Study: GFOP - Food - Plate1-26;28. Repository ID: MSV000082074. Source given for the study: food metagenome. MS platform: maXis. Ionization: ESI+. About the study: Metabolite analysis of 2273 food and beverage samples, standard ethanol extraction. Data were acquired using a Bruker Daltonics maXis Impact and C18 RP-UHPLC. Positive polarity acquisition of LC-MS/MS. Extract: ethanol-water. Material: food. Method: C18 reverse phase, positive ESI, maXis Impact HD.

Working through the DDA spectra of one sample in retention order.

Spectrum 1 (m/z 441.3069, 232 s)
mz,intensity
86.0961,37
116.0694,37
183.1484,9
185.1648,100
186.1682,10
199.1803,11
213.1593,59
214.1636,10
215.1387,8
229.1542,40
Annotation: C22H41N4O5+; most likely C22H40N4O5 as [M+H]+. No structure assigned. Estimated probability 0.96.
Annotated peaks: 229.1542 C11H21N2O3+; 215.1387 C10H19N2O3+; 213.1593 C11H21N2O2+; 199.1803 C11H23N2O+; 185.1648 C10H21N2O+; 183.1484 C10H19N2O+; 116.0694 C5H10NO2+; 86.0961 C5H12N+

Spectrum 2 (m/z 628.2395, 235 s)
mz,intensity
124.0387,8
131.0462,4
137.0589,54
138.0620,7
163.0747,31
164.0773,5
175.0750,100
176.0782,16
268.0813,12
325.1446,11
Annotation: Composition C32H38NO12+; not identified further. Estimated probability 0.92.
Annotated peaks: 325.1446 C23H19NO+•; 268.0813 C12H14NO6+; 175.0750 C11H11O2+; 163.0747 C10H11O2+; 137.0589 C8H9O2+; 124.0387 C6H6NO2+

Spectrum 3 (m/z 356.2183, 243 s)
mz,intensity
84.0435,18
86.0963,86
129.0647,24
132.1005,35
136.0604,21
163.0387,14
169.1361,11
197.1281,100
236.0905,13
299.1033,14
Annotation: Composition C17H30N3O5+; not identified further. Estimated probability 1.00.
Annotated peaks: 197.1281 C10H17N2O2+; 163.0387 C9H7O3+; 136.0604 C4H10NO4+; 132.1005 C6H14NO2+; 129.0647 C5H9N2O2+; 86.0963 C5H12N+; 84.0435 C4H6NO+

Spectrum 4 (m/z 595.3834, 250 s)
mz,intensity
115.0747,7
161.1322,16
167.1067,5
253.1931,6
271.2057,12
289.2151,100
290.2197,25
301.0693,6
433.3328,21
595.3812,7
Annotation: C33H55O9+; most likely C33H54O9 as [M+H]+. No structure assigned. Likely class: Steroids and steroid derivatives. Estimated probability 0.93.
Annotated peaks: 595.3812 precursor; 301.0693 C16H13O6+; 289.2151 C19H29O2+; 253.1931 C19H25+; 167.1067 C10H15O2+; 161.1322 C12H17+; 115.0747 C6H11O2+

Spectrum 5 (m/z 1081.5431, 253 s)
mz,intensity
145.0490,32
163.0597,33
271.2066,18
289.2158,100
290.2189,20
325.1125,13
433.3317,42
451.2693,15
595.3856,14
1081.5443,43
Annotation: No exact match. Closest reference: Tomatoside A, CC(CCC1(O)OC2CC3C4CCC5CC(OC6OC(CO)C(OC7OC(CO)C(O)C(O)C7OC7OC(CO)C(O)C(O)C7O)C(O)C6O)CCC5(C)C4CCC3(C)C2C1C)COC1OC(CO)C(O)C(O)C1O ([M+H-H2O]+ 1065.5476), shifted by +15.9949 (+O). Ion formula C51H85O24+. The link is tentative.
Annotated peaks: 1081.5443 precursor; 325.1125 C12H21O10+; 289.2158 C19H29O2+; 163.0597 C6H11O5+; 145.0490 C6H9O4+

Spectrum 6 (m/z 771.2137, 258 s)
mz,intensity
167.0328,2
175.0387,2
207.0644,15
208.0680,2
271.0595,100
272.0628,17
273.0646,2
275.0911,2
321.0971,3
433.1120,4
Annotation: Composition C37H39O18+; not identified further. Likely class: Flavonoids. Estimated probability 0.99.
Annotated peaks: 271.0595 C15H11O5+; 207.0644 C11H11O4+

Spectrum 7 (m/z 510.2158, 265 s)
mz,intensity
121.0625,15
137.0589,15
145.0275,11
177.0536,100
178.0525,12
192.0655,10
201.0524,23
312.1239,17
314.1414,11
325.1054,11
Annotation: Composition C28H32NO8+; not identified further. Estimated probability 1.00.
Annotated peaks: 325.1054 C19H17O5+; 201.0524 C12H9O3+; 192.0655 C10H10NO3+; 177.0536 C10H9O3+; 145.0275 C9H5O2+; 137.0589 C8H9O2+

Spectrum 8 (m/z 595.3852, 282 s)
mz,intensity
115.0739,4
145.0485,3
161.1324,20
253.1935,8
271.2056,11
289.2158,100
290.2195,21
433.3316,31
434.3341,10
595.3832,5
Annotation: C33H55O9+; most likely C33H54O9 as [M+H]+. No structure assigned. Likely class: Steroids and steroid derivatives. Estimated probability 0.94.
Annotated peaks: 595.3832 precursor; 289.2158 C19H29O2+; 271.2056 C19H27O+; 253.1935 C19H25+; 161.1324 C12H17+

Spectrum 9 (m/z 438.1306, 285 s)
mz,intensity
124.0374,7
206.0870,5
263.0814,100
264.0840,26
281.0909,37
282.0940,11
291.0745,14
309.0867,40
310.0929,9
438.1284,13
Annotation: C22H20N3O7+; most likely C22H19N3O7 as [M+H]+. No structure assigned. Likely class: Carboxylic acids and derivatives. Estimated probability 0.93.
Annotated peaks: 438.1284 precursor; 309.0867 C17H13N2O4+; 291.0745 C17H11N2O3+; 281.0909 C16H13N2O3+; 263.0814 C16H11N2O2+
Ranked candidates for C22H19N3O7 [M+H]+: O=C(O)CCC(NC(=O)c1cc2c([nH]c3ccccc32)c(-c2ccc(CO)o2)n1)C(=O)O (in silico) (0.21); something else (0.79)

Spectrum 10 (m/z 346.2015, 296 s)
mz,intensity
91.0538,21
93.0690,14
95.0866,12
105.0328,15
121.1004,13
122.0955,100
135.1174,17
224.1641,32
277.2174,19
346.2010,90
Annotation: Composition C20H28NO4+; not identified further. Likely class: Benzene and substituted derivatives. Estimated probability 1.00.
Annotated peaks: 346.2010 precursor; 224.1641 C13H22NO2+; 122.0955 C8H12N+; 121.1004 C9H13+; 105.0328 C7H5O+; 93.0690 C7H9+; 91.0538 C7H7+

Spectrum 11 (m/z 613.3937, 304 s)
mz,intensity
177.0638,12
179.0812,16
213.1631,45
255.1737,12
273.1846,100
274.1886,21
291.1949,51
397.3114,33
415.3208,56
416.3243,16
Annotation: Composition C33H57O10+; not identified further. Estimated probability 0.93.
Annotated peaks: 415.3208 C27H43O3+; 291.1949 C18H27O3+; 273.1846 C18H25O2+; 255.1737 C18H23O+; 213.1631 C16H21+

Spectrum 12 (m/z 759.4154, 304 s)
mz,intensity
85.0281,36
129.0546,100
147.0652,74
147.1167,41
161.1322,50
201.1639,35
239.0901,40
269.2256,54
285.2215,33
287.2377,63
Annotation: Composition C38H63O15+; not identified further. Likely class: Prenol lipids. Estimated probability 0.99.
Annotated peaks: 269.2256 C20H29+; 239.0901 C12H15O5+; 161.1322 C12H17+; 147.1167 C11H15+; 147.0652 C6H11O4+; 129.0546 C6H9O3+; 85.0281 C4H5O2+

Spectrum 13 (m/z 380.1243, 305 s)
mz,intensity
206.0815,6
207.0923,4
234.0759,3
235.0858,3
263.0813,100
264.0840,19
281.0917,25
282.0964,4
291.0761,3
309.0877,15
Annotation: C20H18N3O5+; most likely C20H17N3O5 as [M+H]+. No structure assigned. Estimated probability 0.96.
Annotated peaks: 309.0877 C20H11N3O+•; 281.0917 C16H13N2O3+; 263.0813 C16H11N2O2+
Ranked candidates for C20H17N3O5 [M+H]+: CC(NC(=O)c1cc2c([nH]c3ccccc32)c(-c2ccc(CO)o2)n1)C(=O)O (in silico) (0.20); something else (0.80)

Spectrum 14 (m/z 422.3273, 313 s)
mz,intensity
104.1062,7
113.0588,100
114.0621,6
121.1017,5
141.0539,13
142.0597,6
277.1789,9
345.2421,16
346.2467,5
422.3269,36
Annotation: Composition C25H44NO4+; not identified further. Likely class: Prenol lipids. Estimated probability 0.99.
Annotated peaks: 422.3269 precursor; 345.2421 C22H33O3+; 277.1789 C17H25O3+; 141.0539 C7H9O3+; 113.0588 C6H9O2+; 104.1062 C5H14NO+

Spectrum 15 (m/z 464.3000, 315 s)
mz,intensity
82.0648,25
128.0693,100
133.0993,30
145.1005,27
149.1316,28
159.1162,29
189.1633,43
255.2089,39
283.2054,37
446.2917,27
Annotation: Composition C26H42NO6+; not identified further. Estimated probability 0.96.
Annotated peaks: 283.2054 C20H27O+; 255.2089 C19H27+; 189.1633 C14H21+; 159.1162 C12H15+; 149.1316 C11H17+; 145.1005 C11H13+

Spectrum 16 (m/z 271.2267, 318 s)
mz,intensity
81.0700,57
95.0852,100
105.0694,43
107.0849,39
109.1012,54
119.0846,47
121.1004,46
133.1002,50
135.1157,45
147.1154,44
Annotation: Level 3: related to the [M+H]+ ion of 11-deoxy Prostaglandin F1-beta, CCCCCC(O)C=CC1CCC(O)C1CCCCCCC(=O)O, with -C4H6O (-70.0419 Da). Likely C16H30O3, observed as [M+H]+. Treat the relationship as a lead only.
Annotated peaks: 147.1154 C11H15+; 135.1157 C10H15+; 133.1002 C10H13+; 121.1004 C9H13+; 119.0846 C9H11+; 109.1012 C8H13+; 107.0849 C8H11+; 105.0694 C8H9+; 95.0852 C7H11+; 81.0700 C6H9+

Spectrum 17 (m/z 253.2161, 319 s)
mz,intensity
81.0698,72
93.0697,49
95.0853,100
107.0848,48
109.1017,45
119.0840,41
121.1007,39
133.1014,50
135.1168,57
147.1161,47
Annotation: Composition C16H29O2+; not identified further. Estimated probability 1.00.
Annotated peaks: 135.1168 C10H15+; 133.1014 C10H13+; 121.1007 C9H13+; 119.0840 C9H11+; 107.0848 C8H11+; 95.0853 C7H11+; 93.0697 C7H9+; 81.0698 C6H9+

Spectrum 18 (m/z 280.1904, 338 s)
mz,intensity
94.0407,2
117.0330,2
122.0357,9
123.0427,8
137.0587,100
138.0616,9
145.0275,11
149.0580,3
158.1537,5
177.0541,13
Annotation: Composition C16H26NO3+; not identified further. Likely class: Phenols. Estimated probability 1.00.
Annotated peaks: 158.1537 C9H20NO+; 145.0275 C9H5O2+; 137.0587 C8H9O2+; 123.0427 C7H7O2+

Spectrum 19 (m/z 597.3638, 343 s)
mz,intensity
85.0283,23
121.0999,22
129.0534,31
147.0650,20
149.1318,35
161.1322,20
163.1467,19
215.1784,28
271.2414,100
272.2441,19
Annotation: Composition C32H53O10+; not identified further. Likely class: Prenol lipids. Estimated probability 1.00.
Annotated peaks: 271.2414 C20H31+; 215.1784 C16H23+; 163.1467 C12H19+; 161.1322 C12H17+; 149.1318 C11H17+; 147.0650 C6H11O4+; 129.0534 C6H9O3+; 121.0999 C9H13+; 85.0283 C4H5O2+

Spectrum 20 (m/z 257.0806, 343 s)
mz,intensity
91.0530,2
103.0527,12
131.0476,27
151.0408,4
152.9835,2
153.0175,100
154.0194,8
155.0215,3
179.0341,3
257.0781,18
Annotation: C15H12O4, seen as [M+H]+. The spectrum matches Pinocembrin, O=C1CC(c2ccccc2)Oc2cc(O)cc(O)c21 (MSI level 2). Compound class: Phenylpropanoids and polyketides / Flavonoids.
Annotated peaks: 257.0781 precursor; 153.0175 C7H5O4+; 131.0476 C9H7O+; 103.0527 C8H7+; 91.0530 C7H7+ benzyl/tropylium
